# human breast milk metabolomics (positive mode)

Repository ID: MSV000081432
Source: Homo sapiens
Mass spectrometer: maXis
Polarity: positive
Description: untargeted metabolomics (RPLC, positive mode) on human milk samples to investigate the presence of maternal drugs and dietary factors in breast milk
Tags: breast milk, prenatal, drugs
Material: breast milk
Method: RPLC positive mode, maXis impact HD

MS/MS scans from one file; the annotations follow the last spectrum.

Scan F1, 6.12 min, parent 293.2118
strong (>30%): 293.2115 [C18H29O3+ precursor]
medium (5-30%): 91.0532 [C7H7+] 121.0648 [C8H9O+] 135.0823 [C9H11O+] 151.1112 [C10H15O+] 165.1269 [C11H17O+] 177.1292 [C12H17O+] 191.1441 [C13H19O+]
weak (<5%): 107.0863 [C8H11+] 179.1445 [C12H19O+]
Scan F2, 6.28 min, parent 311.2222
strong (>30%): 293.2118 [C18H29O3+ (H2O lost)]
medium (5-30%): 93.0694 [C7H9+] 105.0704 [C8H9+] 107.0860 [C8H11+] 121.0656 [C8H9O+] 133.1003 [C10H13+] 165.1260 237.1483 [C14H21O3+ (C4H10O lost)] 275.2019 [C18H27O2+ (2 H2O lost)] 294.2145
Scan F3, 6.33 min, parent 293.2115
strong (>30%): 293.2111 [C18H29O3+ precursor]
medium (5-30%): 121.0638 [C8H9O+] 151.1126 [C10H15O+] 164.1196
weak (<5%): 105.0692 [C8H9+] 107.0483 [C7H7O+] 109.0637 [C7H9O+] 165.1275 [C11H17O+] 177.1286 [C12H17O+] 237.1499 [C14H21O3+ (C4H8 lost)]
Scan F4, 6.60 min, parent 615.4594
strong (>30%): 319.2245
medium (5-30%): 301.2134 [C18H30NaO2+] 302.2167 317.2085 [C18H30NaO3+] 320.2276
weak (<5%): 321.2291
Scan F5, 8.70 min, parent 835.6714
strong (>30%): 652.6002 653.6028 776.5957 [C44H84NNaO6P+ (C3H9N lost)] 777.5951 [C43H83N2NaO6P+ (C4H10 lost)] 835.6752 [C47H93N2NaO6P+ precursor]
medium (5-30%): 86.0986 146.9818 147.9839 184.0735 778.6078 [C44H86NNaO6P+ (C3H7N lost)]
Scan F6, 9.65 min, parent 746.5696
strong (>30%): 184.0742 605.5473 606.5522
medium (5-30%): 135.1159 [C10H15+] 185.0772 265.2543 [C18H33O+] 308.3009 603.5402 [C39H71O4+] 605.6253 607.5549
Scan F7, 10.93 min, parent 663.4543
strong (>30%): 439.2027 [C26H32O4P+] 495.2660 [C30H40O4P+] 496.2683 551.3294 [C34H48O4P+]
medium (5-30%): 383.1421 [C22H24O4P+] 440.2077 552.3321 607.3909 [C38H56O4P+ (C4H8 lost)] 608.3972 663.4528 [C42H64O4P+ precursor]

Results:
F1 (293.2118): Ion formula probably C18H29O3+.
F2 (311.2222): Ion formula C18H31O4+; adduct and structure open. Confidence 0.99.
F3 (293.2115): Ion formula probably C18H29O3+. Confidence 0.80.
F4 (615.4594): Ion formula C36H64NaO6+; adduct and structure open. Likely class: Fatty Acyls.
F5 (835.6714): [M+Na]+ of SM 42:2;O2, C47H93N2O6P.
F6 (746.5696): Ion formula C41H81NO8P+; adduct and structure open. Likely class: Glycerophospholipids.
F7 (663.4543): C42H63O4P, seen as [M+H]+. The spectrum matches Tris(2,4-di-tert-butylphenyl)phosphate, CC(C)(C)c1cc(C(C)(C)C)ccc1OP(=O)(Oc1ccc(C(C)(C)C)cc1C(C)(C)C)Oc1ccc(C(C)(C)C)cc1C(C)(C)C (MSI level 2). Compound class: Organic phosphoric acids and derivatives.
